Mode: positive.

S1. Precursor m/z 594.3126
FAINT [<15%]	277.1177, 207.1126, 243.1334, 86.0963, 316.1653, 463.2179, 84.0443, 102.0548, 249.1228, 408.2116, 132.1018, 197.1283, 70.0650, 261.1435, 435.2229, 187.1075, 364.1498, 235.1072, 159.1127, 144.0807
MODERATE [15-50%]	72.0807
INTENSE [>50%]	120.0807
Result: Likely formula C28H43N5O9 ([M+H]+, ion C28H44N5O9+). Confidence 0.95. It comes off at 4.5 min.
Fragment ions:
70.0650 = C4H8N+
72.0807 = C4H10N+
84.0443 = C4H6NO+
86.0963 = C5H12N+
102.0548 = C4H8NO2+
120.0807 = C8H10N+
132.1018 = C6H14NO2+
197.1283 = C10H17N2O2+
207.1126 = C11H15N2O2+
243.1334 = C11H19N2O4+
249.1228 = C13H17N2O3+
261.1435 = C11H21N2O5+
277.1177 = C14H17N2O4+
316.1653 = C17H22N3O3+
408.2116 = C20H30N3O6+
463.2179 = C22H31N4O7+

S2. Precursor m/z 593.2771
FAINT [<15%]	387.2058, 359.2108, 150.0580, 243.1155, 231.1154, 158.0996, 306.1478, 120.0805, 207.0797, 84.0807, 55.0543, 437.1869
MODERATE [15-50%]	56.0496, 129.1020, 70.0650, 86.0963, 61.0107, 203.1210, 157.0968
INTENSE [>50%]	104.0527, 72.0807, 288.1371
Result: Likely formula C24H44N6O7S2 ([M+H]+, ion C24H45N6O7S2+). Confidence 0.97. It comes off at 4.1 min.
Fragment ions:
55.0543 = C4H7+
56.0496 = C3H6N+
61.0107 = C2H5S+
70.0650 = C4H8N+
72.0807 = C4H10N+
84.0807 = C5H10N+
86.0963 = C5H12N+
104.0527 = C4H10NS+
120.0805 = C8H10N+
129.1020 = C6H13N2O+
150.0580 = C5H12NO2S+
157.0968 = C7H13N2O2+
158.0996 = C8H16NS+
203.1210 = C9H19N2OS+
231.1154 = C10H19N2O2S+
243.1155 = C11H19N2O2S+
359.2108 = C16H31N4O3S+
387.2058 = C17H31N4O4S+
437.1869 = C17H33N4O5S2+

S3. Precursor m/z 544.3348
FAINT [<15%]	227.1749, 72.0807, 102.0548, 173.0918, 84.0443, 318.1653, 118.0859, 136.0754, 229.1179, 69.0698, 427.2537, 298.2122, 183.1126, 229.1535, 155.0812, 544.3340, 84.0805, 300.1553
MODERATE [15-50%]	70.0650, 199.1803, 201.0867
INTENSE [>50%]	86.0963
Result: Likely formula C25H45N5O8 ([M+H]+, ion C25H46N5O8+). Confidence 0.90. It comes off at 4.0 min.
Fragment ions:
69.0698 = C5H9+
70.0650 = C4H8N+
72.0807 = C4H10N+
84.0443 = C4H6NO+
86.0963 = C5H12N+
102.0548 = C4H8NO2+
118.0859 = C5H12NO2+
136.0754 = C8H10NO+
173.0918 = C7H13N2O3+
199.1803 = C11H23N2O+
201.0867 = C8H13N2O4+
227.1749 = C12H23N2O2+
229.1179 = C10H17N2O4+
298.2122 = C15H28N3O3+
318.1653 = C13H24N3O6+
427.2537 = C20H35N4O6+
544.3340 = C25H46N5O8+ (precursor)

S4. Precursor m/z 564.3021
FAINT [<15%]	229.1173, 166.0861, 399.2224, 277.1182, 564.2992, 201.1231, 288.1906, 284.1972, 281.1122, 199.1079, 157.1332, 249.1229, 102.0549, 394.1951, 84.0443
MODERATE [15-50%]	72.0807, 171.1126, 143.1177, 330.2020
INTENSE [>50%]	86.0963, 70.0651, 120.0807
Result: Likely formula C27H41N5O8 ([M+H]+, ion C27H42N5O8+). Confidence 0.94. It comes off at 4.4 min.
Fragment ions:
70.0651 = C4H8N+
72.0807 = C4H10N+
84.0443 = C4H6NO+
86.0963 = C5H12N+
102.0549 = C4H8NO2+
120.0807 = C8H10N+
143.1177 = C7H15N2O+
157.1332 = C8H17N2O+
166.0861 = C9H12NO2+
171.1126 = C8H15N2O2+
199.1079 = C9H15N2O3+
201.1231 = C9H17N2O3+
229.1173 = C10H17N2O4+
249.1229 = C13H17N2O3+
277.1182 = C14H17N2O4+
281.1122 = C13H17N2O5+
284.1972 = C14H26N3O3+
288.1906 = C13H26N3O4+
330.2020 = C15H28N3O5+
399.2224 = C18H31N4O6+
564.2992 = C27H42N5O8+ (precursor)

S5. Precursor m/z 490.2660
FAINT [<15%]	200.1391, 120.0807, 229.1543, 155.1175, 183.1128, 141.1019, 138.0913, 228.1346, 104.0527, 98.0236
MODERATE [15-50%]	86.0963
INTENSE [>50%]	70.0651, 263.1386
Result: The ion is C24H36N5O6+. Confidence 0.96. It comes off at 4.4 min.
Fragment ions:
70.0651 = C4H8N+
86.0963 = C5H12N+
120.0807 = C8H10N+
155.1175 = C8H15N2O+
200.1391 = C9H18N3O2+
229.1543 = C11H21N2O3+
263.1386 = C14H19N2O3+

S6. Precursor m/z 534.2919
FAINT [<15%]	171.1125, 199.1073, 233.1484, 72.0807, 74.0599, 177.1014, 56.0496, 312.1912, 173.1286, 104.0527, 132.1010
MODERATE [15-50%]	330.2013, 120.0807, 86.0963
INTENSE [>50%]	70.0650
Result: Likely formula C26H39N5O7 ([M+H]+, ion C26H40N5O7+). Confidence 0.93. It comes off at 4.4 min.
Fragment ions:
70.0650 = C4H8N+
72.0807 = C4H10N+
74.0599 = C3H8NO+
86.0963 = C5H12N+
120.0807 = C8H10N+
171.1125 = C8H15N2O2+
177.1014 = C10H13N2O+
199.1073 = C9H15N2O3+
233.1484 = C10H21N2O4+
330.2013 = C15H28N3O5+

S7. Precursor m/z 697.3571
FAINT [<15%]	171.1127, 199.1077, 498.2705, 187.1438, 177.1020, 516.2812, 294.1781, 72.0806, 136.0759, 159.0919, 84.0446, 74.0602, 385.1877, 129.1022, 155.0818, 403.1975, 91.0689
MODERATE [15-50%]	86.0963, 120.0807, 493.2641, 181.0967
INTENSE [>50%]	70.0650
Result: Likely formula C35H48N6O9 ([M+H]+, ion C35H49N6O9+). Confidence 0.93. It comes off at 4.5 min.
Candidates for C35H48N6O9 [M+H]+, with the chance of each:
CCC(C)C(NC(=O)C(NC(=O)C1CCCN1C(=O)C(Cc1ccccc1)NC(=O)CN)C(C)O)C(=O)NC(Cc1ccc(O)cc1)C(=O)O (in silico) 19%
something else 81%
Fragment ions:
70.0650 = C4H8N+
72.0806 = C4H10N+
84.0446 = C4H6NO+
86.0963 = C5H12N+
120.0807 = C8H10N+
136.0759 = C8H10NO+
159.0919 = C10H11N2+
171.1127 = C8H15N2O2+
177.1020 = C10H13N2O+
181.0967 = C9H13N2O2+
187.1438 = C9H19N2O2+
199.1077 = C9H15N2O3+
493.2641 = C24H37N4O7+
516.2812 = C26H38N5O6+

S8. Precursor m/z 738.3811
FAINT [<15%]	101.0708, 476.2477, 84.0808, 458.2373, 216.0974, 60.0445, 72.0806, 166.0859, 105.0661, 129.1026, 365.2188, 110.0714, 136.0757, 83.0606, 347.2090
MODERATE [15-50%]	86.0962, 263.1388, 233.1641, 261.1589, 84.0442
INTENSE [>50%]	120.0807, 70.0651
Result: Likely formula C37H51N7O9 ([M+H]+, ion C37H52N7O9+). Confidence 0.98. It comes off at 4.4 min.
Candidates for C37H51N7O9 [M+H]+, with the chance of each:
CC(C)CC(NC(=O)C(N)Cc1ccccc1)C(=O)NC(CO)C(=O)NC(CCC(N)=O)C(=O)N1CCCC1C(=O)NC(Cc1ccccc1)C(=O)O (in silico) 11%
something else 89%
Fragment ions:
60.0445 = C2H6NO+
70.0651 = C4H8N+
72.0806 = C4H10N+
84.0442 = C4H6NO+
84.0808 = C5H10N+
86.0962 = C5H12N+
101.0708 = C4H9N2O+
105.0661 = C3H9N2O2+
120.0807 = C8H10N+
129.1026 = C6H13N2O+
166.0859 = C9H12NO2+
216.0974 = C8H14N3O4+
233.1641 = C14H21N2O+
261.1589 = C15H21N2O2+
263.1388 = C14H19N2O3+
458.2373 = C22H36NO9+

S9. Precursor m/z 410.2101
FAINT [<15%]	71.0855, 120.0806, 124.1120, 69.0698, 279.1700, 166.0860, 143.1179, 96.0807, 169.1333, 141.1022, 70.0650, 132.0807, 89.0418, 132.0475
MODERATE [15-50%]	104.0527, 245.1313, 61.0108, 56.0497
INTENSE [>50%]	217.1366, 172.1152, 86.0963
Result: Likely formula C20H31N3O4S ([M+H]+, ion C20H32N3O4S+). Confidence 0.99. It comes off at 4.4 min.
Candidates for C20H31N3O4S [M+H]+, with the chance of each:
Met-Ile-Phe, CCC(C)C(NC(=O)C(N)CCSC)C(=O)NC(Cc1ccccc1)C(=O)O 45%
Met-Leu-Phe acetate salt, CSCCC(N)C(=O)NC(CC(C)C)C(=O)NC(Cc1ccccc1)C(=O)O 20%
something else 35%
Fragment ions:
56.0497 = C3H6N+
61.0108 = C2H5S+
69.0698 = C5H9+
71.0855 = C5H11+
86.0963 = C5H12N+
104.0527 = C4H10NS+
120.0806 = C8H10N+
124.1120 = C8H14N+
166.0860 = C9H12NO2+
172.1152 = C9H18NS+
217.1366 = C10H21N2OS+
279.1700 = C15H23N2O3+

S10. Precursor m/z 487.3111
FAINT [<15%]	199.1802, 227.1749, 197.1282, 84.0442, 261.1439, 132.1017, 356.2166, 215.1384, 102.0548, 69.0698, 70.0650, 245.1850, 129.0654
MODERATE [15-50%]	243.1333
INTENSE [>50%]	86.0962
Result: Likely formula C23H42N4O7 ([M+H]+, ion C23H43N4O7+). Confidence 0.94. It comes off at 4.5 min.
Fragment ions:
84.0442 = C4H6NO+
86.0962 = C5H12N+
132.1017 = C6H14NO2+
197.1282 = C10H17N2O2+
199.1802 = C11H23N2O+
215.1384 = C10H19N2O3+
227.1749 = C12H23N2O2+
243.1333 = C11H19N2O4+
261.1439 = C11H21N2O5+
356.2166 = C17H30N3O5+

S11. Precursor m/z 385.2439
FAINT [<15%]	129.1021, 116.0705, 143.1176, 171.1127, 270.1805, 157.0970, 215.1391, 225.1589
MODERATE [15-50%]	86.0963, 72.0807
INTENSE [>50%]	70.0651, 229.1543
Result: Likely formula C18H32N4O5 ([M+H]+, ion C18H33N4O5+). Confidence 0.99. It comes off at 4.0 min.
Candidates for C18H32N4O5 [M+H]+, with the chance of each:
CC(C)CC(NC(=O)C1CCCN1C(=O)CNC(=O)C(N)C(C)C)C(=O)O (in silico) 4%
CCC(C)C(NC(=O)C1CCCN1C(=O)CNC(=O)C(N)C(C)C)C(=O)O (in silico) 4%
CCC(C)C(NC(=O)C1CCCN1C(=O)C(NC(=O)CN)C(C)C)C(=O)O (in silico) 3%
something else 89%
Fragment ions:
70.0651 = C4H8N+
72.0807 = C4H10N+
86.0963 = C5H12N+
116.0705 = C5H10NO2+
129.1021 = C6H13N2O+
143.1176 = C7H15N2O+
171.1127 = C8H15N2O2+
229.1543 = C11H21N2O3+
270.1805 = C13H24N3O3+

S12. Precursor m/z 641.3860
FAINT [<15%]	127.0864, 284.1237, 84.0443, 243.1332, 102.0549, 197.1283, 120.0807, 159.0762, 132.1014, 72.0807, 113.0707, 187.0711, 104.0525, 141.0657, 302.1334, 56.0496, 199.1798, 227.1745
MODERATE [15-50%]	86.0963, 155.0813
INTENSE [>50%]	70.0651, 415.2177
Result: Likely formula C30H52N6O9 ([M+H]+, ion C30H53N6O9+). Confidence 0.93. It comes off at 4.4 min.
Fragment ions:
70.0651 = C4H8N+
72.0807 = C4H10N+
84.0443 = C4H6NO+
86.0963 = C5H12N+
102.0549 = C4H8NO2+
120.0807 = C8H10N+
127.0864 = C6H11N2O+
132.1014 = C6H14NO2+
155.0813 = C7H11N2O2+
159.0762 = C6H11N2O3+
197.1283 = C10H17N2O2+
243.1332 = C11H19N2O4+
284.1237 = C12H18N3O5+
415.2177 = C18H31N4O7+

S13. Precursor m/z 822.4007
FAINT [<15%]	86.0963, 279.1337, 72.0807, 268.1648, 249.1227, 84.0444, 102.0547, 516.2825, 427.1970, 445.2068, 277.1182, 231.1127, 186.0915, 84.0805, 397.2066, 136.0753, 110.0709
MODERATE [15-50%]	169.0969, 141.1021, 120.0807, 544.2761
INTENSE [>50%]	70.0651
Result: Likely formula C41H55N7O11 ([M+H]+, ion C41H56N7O11+). Confidence 0.94. It comes off at 4.4 min.
Fragment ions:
70.0651 = C4H8N+
72.0807 = C4H10N+
84.0444 = C4H6NO+
86.0963 = C5H12N+
102.0547 = C4H8NO2+
120.0807 = C8H10N+
141.1021 = C7H13N2O+
169.0969 = C8H13N2O2+
231.1127 = C13H15N2O2+
249.1227 = C13H17N2O3+
268.1648 = C13H22N3O3+
277.1182 = C14H17N2O4+
279.1337 = C14H19N2O4+

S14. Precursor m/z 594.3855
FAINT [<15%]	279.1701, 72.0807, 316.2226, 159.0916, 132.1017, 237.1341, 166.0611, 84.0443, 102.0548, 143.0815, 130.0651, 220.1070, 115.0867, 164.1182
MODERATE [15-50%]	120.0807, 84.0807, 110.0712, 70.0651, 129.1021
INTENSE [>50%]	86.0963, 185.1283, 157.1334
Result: Ion C30H52N5O7+; neutral C30H51N5O7, RDBE 8; structure open. It comes off at 4.0 min.
Fragment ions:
70.0651 = C4H8N+
72.0807 = C4H10N+
84.0807 = C5H10N+
86.0963 = C5H12N+
110.0712 = C5H8N3+
120.0807 = C8H10N+
129.1021 = C6H13N2O+
132.1017 = C6H14NO2+
157.1334 = C8H17N2O+
159.0916 = C10H11N2+
166.0611 = C7H8N3O2+
185.1283 = C9H17N2O2+
237.1341 = C11H17N4O2+
279.1701 = C15H23N2O3+
316.2226 = C15H30N3O4+

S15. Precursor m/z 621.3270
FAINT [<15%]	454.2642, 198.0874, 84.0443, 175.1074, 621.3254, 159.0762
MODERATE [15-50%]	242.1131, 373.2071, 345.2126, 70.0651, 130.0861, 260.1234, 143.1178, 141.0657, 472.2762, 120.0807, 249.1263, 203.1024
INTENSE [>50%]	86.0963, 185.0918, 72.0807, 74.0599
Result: Likely formula C26H48N6O9S ([M+H]+, ion C26H49N6O9S+). Likely class: Carboxylic acids and derivatives. Confidence 0.95. It comes off at 4.1 min.
Fragment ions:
70.0651 = C4H8N+
72.0807 = C4H10N+
74.0599 = C3H8NO+
84.0443 = C4H6NO+
86.0963 = C5H12N+
120.0807 = C8H10N+
130.0861 = C6H12NO2+
141.0657 = C6H9N2O2+
143.1178 = C7H15N2O+
159.0762 = C6H11N2O3+
175.1074 = C7H15N2O3+
185.0918 = C8H13N2O3+
198.0874 = C8H12N3O3+
203.1024 = C8H15N2O4+
242.1131 = C10H16N3O4+
260.1234 = C10H18N3O5+
345.2126 = C15H29N4O5+
373.2071 = C16H29N4O6+
472.2762 = C21H38N5O7+
621.3254 = C26H49N6O9S+ (precursor)

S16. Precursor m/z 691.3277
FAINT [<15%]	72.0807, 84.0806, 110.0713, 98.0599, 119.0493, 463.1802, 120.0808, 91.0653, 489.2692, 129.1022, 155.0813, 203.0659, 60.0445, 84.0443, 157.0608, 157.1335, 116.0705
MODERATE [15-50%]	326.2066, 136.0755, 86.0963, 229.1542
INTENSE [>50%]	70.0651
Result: Likely formula C32H46N6O11 ([M+H]+, ion C32H47N6O11+). Likely class: Polypeptides. Confidence 0.91. It comes off at 4.1 min.
Fragment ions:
70.0651 = C4H8N+
72.0807 = C4H10N+
84.0806 = C5H10N+
86.0963 = C5H12N+
98.0599 = C5H8NO+
110.0713 = C5H8N3+
119.0493 = C8H7O+
136.0755 = C8H10NO+
229.1542 = C11H21N2O3+
326.2066 = C16H28N3O4+
463.1802 = C21H27N4O8+

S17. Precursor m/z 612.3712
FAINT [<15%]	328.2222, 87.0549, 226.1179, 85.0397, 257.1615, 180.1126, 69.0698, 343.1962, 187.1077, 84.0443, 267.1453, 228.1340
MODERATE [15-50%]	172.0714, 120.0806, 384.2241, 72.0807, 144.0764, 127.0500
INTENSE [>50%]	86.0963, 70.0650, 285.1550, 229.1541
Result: Likely formula C28H49N7O8 ([M+H]+, ion C28H50N7O8+). Confidence 0.99. It comes off at 4.5 min.
Fragment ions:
69.0698 = C5H9+
70.0650 = C4H8N+
72.0807 = C4H10N+
84.0443 = C4H6NO+
85.0397 = C3H5N2O+
86.0963 = C5H12N+
87.0549 = C3H7N2O+
120.0806 = C8H10N+
127.0500 = C5H7N2O2+
144.0764 = C5H10N3O2+
172.0714 = C6H10N3O3+
180.1126 = C9H14N3O+
187.1077 = C8H15N2O3+
226.1179 = C10H16N3O3+
228.1340 = C10H18N3O3+
229.1541 = C11H21N2O3+
267.1453 = C12H19N4O3+
328.2222 = C16H30N3O4+
343.1962 = C15H27N4O5+
384.2241 = C17H30N5O5+

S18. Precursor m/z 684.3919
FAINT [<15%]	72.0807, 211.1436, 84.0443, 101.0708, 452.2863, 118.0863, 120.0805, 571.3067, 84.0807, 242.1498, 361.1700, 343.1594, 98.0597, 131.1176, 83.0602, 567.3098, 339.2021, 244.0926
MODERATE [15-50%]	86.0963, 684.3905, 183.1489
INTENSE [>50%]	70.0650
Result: Likely formula C31H53N7O10 ([M+H]+, ion C31H54N7O10+). Confidence 0.99. It comes off at 4.2 min.
Fragment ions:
70.0650 = C4H8N+
72.0807 = C4H10N+
84.0443 = C4H6NO+
84.0807 = C5H10N+
86.0963 = C5H12N+
101.0708 = C4H9N2O+
118.0863 = C5H12NO2+
120.0805 = C8H10N+
183.1489 = C10H19N2O+
211.1436 = C11H19N2O2+
571.3067 = C25H43N6O9+
684.3905 = C31H54N7O10+ (precursor)

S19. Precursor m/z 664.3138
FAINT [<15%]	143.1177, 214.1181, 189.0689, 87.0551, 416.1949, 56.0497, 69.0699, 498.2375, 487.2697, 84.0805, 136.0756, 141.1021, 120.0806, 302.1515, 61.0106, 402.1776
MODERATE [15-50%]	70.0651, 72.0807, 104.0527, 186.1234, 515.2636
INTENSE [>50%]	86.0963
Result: Likely formula C27H49N7O8S2 ([M+H]+, ion C27H50N7O8S2+). Confidence 0.90. It comes off at 4.3 min.
Candidates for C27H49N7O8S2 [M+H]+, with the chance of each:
CCC(C)C(NC(=O)CNC(=O)C(N)CCSC)C(=O)NC(CC(N)=O)C(=O)NC(C(=O)NC(CCSC)C(=O)O)C(C)C (in silico) 12%
something else 88%
Fragment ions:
56.0497 = C3H6N+
61.0106 = C2H5S+
69.0699 = C5H9+
70.0651 = C4H8N+
72.0807 = C4H10N+
84.0805 = C5H10N+
86.0963 = C5H12N+
87.0551 = C3H7N2O+
104.0527 = C4H10NS+
120.0806 = C8H10N+
136.0756 = C8H10NO+
141.1021 = C7H13N2O+
143.1177 = C7H15N2O+
186.1234 = C8H16N3O2+
214.1181 = C9H16N3O3+
416.1949 = C17H30N5O5S+
487.2697 = C21H39N6O5S+
498.2375 = C22H36N5O6S+
515.2636 = C22H39N6O6S+

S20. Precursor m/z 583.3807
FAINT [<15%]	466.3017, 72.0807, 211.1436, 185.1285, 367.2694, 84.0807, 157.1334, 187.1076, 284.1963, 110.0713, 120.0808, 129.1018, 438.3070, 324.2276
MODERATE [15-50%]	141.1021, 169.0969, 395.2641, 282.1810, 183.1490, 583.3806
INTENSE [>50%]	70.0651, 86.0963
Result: Likely formula C28H50N6O7 ([M+H]+, ion C28H51N6O7+). Confidence 0.99. It comes off at 4.4 min.
Fragment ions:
70.0651 = C4H8N+
72.0807 = C4H10N+
84.0807 = C5H10N+
86.0963 = C5H12N+
110.0713 = C5H8N3+
120.0808 = C8H10N+
129.1018 = C6H13N2O+
141.1021 = C7H13N2O+
157.1334 = C8H17N2O+
169.0969 = C8H13N2O2+
183.1490 = C10H19N2O+
185.1285 = C9H17N2O2+
187.1076 = C8H15N2O3+
211.1436 = C11H19N2O2+
282.1810 = C14H24N3O3+
284.1963 = C14H26N3O3+
395.2641 = C20H35N4O4+
438.3070 = C22H40N5O4+
466.3017 = C23H40N5O5+
583.3806 = C28H51N6O7+ (precursor)

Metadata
Source: Mus musculus
MS platform: Q Exactive
Extract: 70% methanol
Genotype: wild type
Material: duodenum
Dataset: BAAT knockout mouse metabolome
MassIVE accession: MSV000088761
